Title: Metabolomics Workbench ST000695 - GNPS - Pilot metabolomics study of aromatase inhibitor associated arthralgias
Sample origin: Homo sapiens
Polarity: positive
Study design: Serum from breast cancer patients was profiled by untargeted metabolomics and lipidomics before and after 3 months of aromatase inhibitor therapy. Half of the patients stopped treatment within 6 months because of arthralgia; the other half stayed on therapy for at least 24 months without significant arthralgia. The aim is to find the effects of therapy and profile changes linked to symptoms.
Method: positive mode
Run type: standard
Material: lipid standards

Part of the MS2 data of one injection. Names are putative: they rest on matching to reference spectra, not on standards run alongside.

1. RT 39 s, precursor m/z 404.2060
69.036 62
83.051 24
85.030 23
93.071 80
105.071 861 C8H9+
111.045 32
119.050 36
121.065 591 C8H9O+
129.055 86 C6H9O3+
147.066 114 C6H11O4+
267.123 307 C14H19O5+
281.102 54 C14H17O6+
369.170 55 C22H25O5+ loss of H2O + NH3
387.180 999 C22H27O6+ loss of NH3
404.206 242 C22H30NO6+ (precursor)
-> Ion C22H30NO6+, likely [M+NH4]+ of C22H26O6; structure open. (p = 0.99).
Chance of each structure for C22H26O6 [M+NH4]+: Cc1ccc(C2OC3COC(c4ccc(C)cc4)OC3C(C(O)CO)O2)cc1: 47%; Cc1cccc(C2OC3COC(c4cccc(C)c4)OC3C(C(O)CO)O2)c1: 6%; Cc1ccccc1C1OC2COC(c3ccccc3C)OC2C(C(O)CO)O1: 5%; Cc1ccc(C2OCC(C3OC(c4ccc(C)cc4)OC3C(O)CO)O2)cc1: 4%; other: 38%

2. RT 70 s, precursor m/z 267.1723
80.975 51 H2O3P+
98.985 999 H4O4P+
155.046 217 C4H12O4P+
211.107 224
267.172 347 C12H28O4P+ (precursor)
-> Best structure, with high confidence: Tributyl phosphate, CCCCOP(=O)(OCCCC)OCCCC (C12H27O4P, [M+H]+). Likely class: Organic phosphoric acids and derivatives. (p = 0.92).
Chance of each structure for C12H27O4P [M+H]+: Tributyl phosphate, CCCCOP(=O)(OCCCC)OCCCC: 92%; other: 8%

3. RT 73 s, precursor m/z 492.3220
184.070 40
251.046 273 C12H12O4P+
307.110 352 C16H20O4P+
363.170 878 C20H28O4P+
419.235 699 C24H36O4P+ loss of C4H11N
451.008 22
475.298 999 C28H44O4P+ loss of NH3
492.323 433 C28H47NO4P+ (precursor)
-> Ion C28H47NO4P+, likely [M+NH4]+ of C28H43O4P; structure open. (p = 0.94).
Chance of each structure for C28H43O4P [M+NH4]+: bis(2,4-ditert-butylphenyl) hydrogen phosphate, CC(C)(C)c1ccc(OP(=O)(O)Oc2ccc(C(C)(C)C)cc2C(C)(C)C)c(C(C)(C)C)c1: 43%; other: 57%

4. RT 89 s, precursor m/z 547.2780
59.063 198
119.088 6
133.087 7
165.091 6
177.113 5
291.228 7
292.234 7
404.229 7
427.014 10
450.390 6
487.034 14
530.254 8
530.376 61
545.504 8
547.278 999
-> No annotation.

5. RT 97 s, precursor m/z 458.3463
89.060 37
121.066 69 C8H9O+
133.085 60
165.091 72 C10H13O2+
177.109 39
209.114 58
247.205 46 C17H27O+
291.230 90
315.180 482 C16H27O6+
361.337 20
398.197 24
441.320 955 C25H45O6+ loss of NH3
458.345 999 C25H48NO6+ (precursor)
-> Ion C25H48NO6+, likely [M+NH4]+ of C25H44O6; structure open. Likely class: Benzene and substituted derivatives. (p = 0.99).
Chance of each structure for C25H44O6 [M+NH4]+: CCCCCCC(C)(C)c1ccc(OCCOCCOCCOCCOCCO)cc1: 50%; CCCCCCCCCc1ccc(OCCOCCOCCOCCOCCO)cc1: 6%; CCC(C)CCC(CC)c1ccc(OCCOCCOCCOCCOCCO)cc1: 4%; CCCCCC(C)(CC)c1ccc(OCCOCCOCCOCCOCCO)cc1: 4%; other: 36%

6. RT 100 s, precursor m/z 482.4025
89.060 92
101.058 30
115.078 13
133.086 110
149.028 13
177.112 65
195.035 15
227.199 15
239.154 34
271.259 12
283.174 519 C12H27O7+
422.187 18
465.346 43
465.379 188 C25H53O7+ loss of NH3
482.403 999 C25H56NO7+ (precursor)
-> Ion C25H56NO7+, likely [M+NH4]+ of C25H52O7; structure open. Likely class: Organooxygen compounds. (p = 0.93).
Chance of each structure for C25H52O7 [M+NH4]+: CCCCCCCCCCCCCOCCOCCOCCOCCOCCOCCO: 22%; CCCCCCCCCCCC(C)OCCOCCOCCOCCOCCOCCO (in silico): 10%; other: 68%

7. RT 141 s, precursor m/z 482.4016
59.059 12
89.061 89
101.060 19
133.087 106
177.112 65
195.035 15
223.066 19
281.056 22
283.174 533 C12H27O7+
357.083 15
422.189 17
465.120 21
465.376 196 C25H53O7+ loss of NH3
482.405 999 C25H56NO7+ (precursor)
-> Ion C25H56NO7+, likely [M+NH4]+ of C25H52O7; structure open. (p = 0.92).
Chance of each structure for C25H52O7 [M+NH4]+: CCCCCCCCCCCCCOCCOCCOCCOCCOCCOCCO: 22%; CCCCCCCCCCCC(C)OCCOCCOCCOCCOCCOCCO (in silico): 10%; other: 68%

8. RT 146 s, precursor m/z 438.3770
89.060 168
115.077 25
125.095 41 C8H13O+
133.086 222
149.024 45
151.099 23
177.111 65
195.036 36
195.122 31
227.209 24
239.148 999 C10H23O6+
256.960 73
403.275 63
403.306 31
403.327 61
421.278 58
421.348 534
438.376 861 C23H52NO6+ (precursor)
-> Ion C23H52NO6+, likely [M+NH4]+ of C23H48O6; structure open. Likely class: Organooxygen compounds. (p = 0.95).
Chance of each structure for C23H48O6 [M+NH4]+: 2-[2-[2-[2-(2-tridecoxyethoxy)ethoxy]ethoxy]ethoxy]ethanol, CCCCCCCCCCCCCOCCOCCOCCOCCOCCO: 20%; CCCCCCCCCCCC(C)OCCOCCOCCOCCOCCO (in silico): 8%; CC(C)CC(C)CCCC(C)CCOCCOCCOCCOCCOCCO: 3%; other: 69%

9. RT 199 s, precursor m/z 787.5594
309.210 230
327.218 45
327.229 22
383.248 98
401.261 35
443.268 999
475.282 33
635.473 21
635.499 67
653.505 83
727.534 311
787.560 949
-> No confident match or formula.

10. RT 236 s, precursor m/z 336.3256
55.056 35
67.056 28
69.072 36
81.071 53 C6H9+
83.086 38 C6H11+
95.086 60 C7H11+
97.103 26
109.102 38 C8H13+
121.100 24
123.115 30
135.117 30 C10H15+
151.094 29
212.198 27
254.244 25
258.957 50
301.289 135 C22H37+ loss of H2O + NH3
319.298 625 C22H39O+ loss of NH3
336.325 999 C22H42NO+ (precursor)
-> Ion formula C22H42NO+; adduct and structure open. (p = 0.99)

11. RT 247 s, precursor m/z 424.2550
57.072 26
71.088 48
78.968 26
89.061 29
101.061 35
106.962 20
108.977 60 C2H5OS2+
133.085 30
136.972 748 C3H5O2S2+
149.023 35
164.967 647 C4H5O3S2+
182.977 945 C4H7O4S2+
239.148 166
295.103 416 C12H23O4S2+
364.197 23
407.227 999 C20H39O4S2+ loss of NH3
407.337 103
-> Ion C20H42NO4S2+, likely [M+NH4]+ of C20H38O4S2; structure open. (p = 0.95).
Chance of each structure for C20H38O4S2 [M+NH4]+: CCCCC(CC)COC(=O)CSSCC(=O)OCC(CC)CCCC: 29%; CC(C)CCCCCOC(=O)CSSCC(=O)OCCCCCC(C)C: 14%; octyl 2-[(2-octoxy-2-oxoethyl)disulfanyl]acetate, CCCCCCCCOC(=O)CSSCC(=O)OCCCCCCCC: 7%; CCCCC(C)CCOC(=O)CSSCC(=O)OCCC(C)CCCC: 4%; CC(C)CCC(C)COC(=O)CSSCC(=O)OCC(C)CCC(C)C: 3%; other: 43%

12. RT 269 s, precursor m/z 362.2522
76.041 45
81.071 38
95.087 46
109.103 44
215.179 66 C16H23+
233.190 110 C16H25O+
241.987 47
251.200 304 C16H27O2+
260.954 51
280.227 100 C17H30NO2+ loss of CH6O4
308.222 330 C18H30NO3+ loss of 3 H2O
320.962 29
326.233 999 C18H32NO4+ loss of 2 H2O
327.248 131
327.287 74
344.244 250 C18H34NO5+ loss of H2O
345.300 38
362.251 791 C18H36NO6+ (precursor)
-> Ion C18H36NO6+, likely [M+H]+ of C18H35NO6; structure open. Likely class: Carboxylic acids and derivatives. (p = 0.98).
Chance of each structure for C18H35NO6 [M+H]+: O=C(O)CNC(=O)CCCCCCCC(O)C(O)CCCCCCO (in silico): 19%; other: 81%

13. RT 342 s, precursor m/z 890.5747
327.289 48 C20H39O3+
613.518 999 C40H69O4+
873.546 149 C46H82O13P+ loss of NH3
890.571 144 C46H85NO13P+ (precursor)
-> Ion C46H85NO13P+, likely [M+NH4]+ of C46H81O13P; structure open. Likely class: Glycerophospholipids. (p = 0.99)

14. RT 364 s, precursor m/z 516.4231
57.073 23
59.063 27
127.111 53 C8H15O+
155.144 31
327.252 488 C19H35O4+
355.284 999 C21H39O4+
516.425 741 C29H58NO6+ (precursor)
-> Ion C29H58NO6+, likely [M+NH4]+ of C29H54O6; structure open. (p = 0.99)

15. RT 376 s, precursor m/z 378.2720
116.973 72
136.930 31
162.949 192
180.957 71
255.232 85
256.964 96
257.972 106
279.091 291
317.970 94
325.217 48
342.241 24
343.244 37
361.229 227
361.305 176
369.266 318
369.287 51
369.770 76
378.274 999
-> Unassigned.

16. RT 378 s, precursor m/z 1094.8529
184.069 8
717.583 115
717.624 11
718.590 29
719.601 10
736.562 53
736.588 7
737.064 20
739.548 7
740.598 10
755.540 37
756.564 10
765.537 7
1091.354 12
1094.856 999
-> Unknown.

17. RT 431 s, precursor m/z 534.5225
252.268 81 C17H34N+
264.269 948 C18H34N+
282.278 121 C18H36NO+
504.513 32
516.510 106 C35H66NO+ loss of H2O
534.524 999 C35H68NO2+ (precursor)
-> Ion formula C35H68NO2+; adduct and structure open. Likely class: Sphingolipids. (p = 1.00)

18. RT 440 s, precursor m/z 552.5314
252.268 61 C17H34N+
264.268 766 C18H34N+
282.279 100 C18H36NO+
504.512 29
516.512 97 C35H66NO+ loss of 2 H2O
534.523 999 C35H68NO2+ loss of H2O
552.533 204 C35H70NO3+ (precursor)
-> Level 3: Cer 18:1;O2/17:0 | C35H69NO3 | [M+H]+.

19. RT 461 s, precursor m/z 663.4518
327.076 10
383.141 31 C22H24O4P+
439.203 104 C26H32O4P+
495.265 389 C30H40O4P+
551.328 392 C34H48O4P+
607.390 473 C38H56O4P+ loss of C4H8
663.453 999 C42H64O4P+ (precursor)
-> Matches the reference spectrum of Tris(2,4-di-tert-butylphenyl)phosphate. Formula C42H63O4P, ion [M+H]+, structure c1(C(C)(C)C)ccc(OP(=O)(Oc2ccc(C(C)(C)C)cc2C(C)(C)C)Oc2ccc(C(C)(C)C)cc2C(C)(C)C)c(C(C)(C)C)c1. Class: Organic acids and derivatives > Organic phosphoric acids and derivatives.

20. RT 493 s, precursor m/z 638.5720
339.289 280 C21H39O3+
603.533 999 C39H71O4+ loss of H2O + NH3
621.541 42 C39H73O5+ loss of NH3
638.576 264 C39H76NO5+ (precursor)
-> Level 3: DG 18:1_18:1 | C39H72O5 | [M+NH4]+.

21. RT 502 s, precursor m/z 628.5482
101.060 15
183.174 15
211.205 11
239.235 10
309.280 28 C20H37O2+
327.250 18
355.283 405 C21H39O4+
369.299 19 C22H41O4+
383.315 354 C23H43O4+
411.346 280 C25H47O4+
439.377 126 C27H51O4+
467.408 202 C29H55O4+
495.439 126 C31H59O4+
523.470 230 C33H63O4+
551.504 35 C35H67O4+ loss of C2H7NO2
593.536 15
611.489 17
628.550 999 C37H74NO6+ (precursor)
-> Lipid: TG 34:0 (C37H70O6, [M+NH4]+).

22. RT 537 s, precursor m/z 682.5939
381.302 27 C23H41O4+
383.314 374 C23H43O4+
409.331 344 C25H45O4+
411.348 25 C25H47O4+
437.363 24 C27H49O4+
465.396 20 C29H53O4+
496.270 21
521.452 23 C33H61O4+
549.484 64 C35H65O4+
552.331 33
553.336 56
577.518 386 C37H69O4+
608.394 24
609.397 87
646.635 25
664.655 227
665.457 341
682.598 999 C41H80NO6+ (precursor)
-> Lipid: TG 38:1 (C41H76O6, [M+NH4]+). Only the total of carbons and double bonds is known.

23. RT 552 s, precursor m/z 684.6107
183.173 17
211.205 9
383.314 65 C23H43O4+
411.345 337 C25H47O4+
429.083 10
439.376 305 C27H51O4+
467.408 468 C29H55O4+
495.440 100 C31H59O4+
523.471 138 C33H63O4+
529.457 11
551.504 149 C35H67O4+
624.304 9
666.623 11
684.612 999 C41H82NO6+ (precursor)
-> triacylglycerol; TG 38:0; C41H78O6; [M+NH4]+.

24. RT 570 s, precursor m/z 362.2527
76.043 55
81.071 70 C6H9+
95.086 57 C7H11+
109.101 49 C8H13+
121.104 42
233.193 204
241.984 40
251.200 275 C16H27O2+
280.229 169 C17H30NO2+ loss of CH6O4
284.915 43
308.220 217
308.246 41
320.970 50
326.233 999 C18H32NO4+ loss of 2 H2O
327.250 108
344.249 236
345.266 48
362.254 636 C18H36NO6+ (precursor)
-> Ion C18H36NO6+, likely [M+H]+ of C18H35NO6; structure open. Likely class: Carboxylic acids and derivatives. (p = 0.97).
Chance of each structure for C18H35NO6 [M+H]+: O=C(O)CNC(=O)CCCCCCCC(O)C(O)CCCCCCO (in silico): 19%; other: 81%

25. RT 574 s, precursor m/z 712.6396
239.235 9
411.346 149 C25H47O4+
439.377 417 C27H51O4+
467.408 231 C29H55O4+
481.425 15
495.438 329 C31H59O4+
523.472 87 C33H63O4+
551.501 151 C35H67O4+
565.523 11
579.533 124 C37H71O4+
677.625 13
677.645 11
694.659 22
712.643 999 C43H86NO6+ (precursor)
-> triacylglycerol; TG 40:0; C43H82O6; [M+NH4]+.

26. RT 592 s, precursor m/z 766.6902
237.220 9
285.240 15 C17H33O3+
313.274 11
467.407 55 C29H55O4+
481.423 20 C30H57O4+
493.425 130 C31H57O4+
495.440 285 C31H59O4+
507.437 83 C32H59O4+
509.456 73 C32H61O4+
521.454 288 C33H61O4+
523.471 104 C33H63O4+
535.470 44 C34H63O4+
549.485 108 C35H65O4+
551.502 9
577.513 17
581.539 21
748.742 15
766.689 999 C47H92NO6+ (precursor)
-> Level 3: TG 44:1 | C47H88O6 | [M+NH4]+.

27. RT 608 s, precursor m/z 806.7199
237.219 9
299.264 12
311.259 8
313.276 14
507.436 43
509.451 53
519.443 10
521.456 68 C33H61O4+
533.457 61 C34H61O4+
535.469 343 C34H63O4+
547.474 81 C35H63O4+
549.485 140 C35H65O4+
561.486 52 C36H65O4+
563.495 56
575.500 20 C37H67O4+
789.502 11
789.704 28
806.722 999 C50H96NO6+ (precursor)
-> Level 3: TG 47:2 | C50H92O6 | [M+NH4]+.

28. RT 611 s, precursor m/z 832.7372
299.262 11
311.256 16 C19H35O3+
509.455 13 C32H61O4+
533.455 61 C34H61O4+
535.472 160 C34H63O4+
547.469 105 C35H63O4+
559.463 11
561.485 291 C36H65O4+
563.506 14 C36H67O4+
573.491 44 C37H65O4+
575.504 83 C37H67O4+
587.493 11
589.518 29 C38H69O4+
621.007 17
814.799 39
815.714 17 C52H95O6+ loss of NH3
815.838 10
832.736 999 C52H98NO6+ (precursor)
-> triacylglycerol; TG 49:3; C52H94O6; [M+NH4]+.

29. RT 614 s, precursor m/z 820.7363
237.222 11
311.257 12
313.272 22 C19H37O3+
521.455 103 C33H61O4+
523.468 43 C33H63O4+
535.471 46 C34H63O4+
547.470 146 C35H63O4+
549.486 513 C35H65O4+
561.489 29 C36H65O4+
563.501 37 C36H67O4+
575.501 71 C37H67O4+
577.518 40 C37H69O4+
803.705 12
820.738 999 C51H98NO6+ (precursor)
-> Lipid: TG 48:2 (C51H94O6, [M+NH4]+).
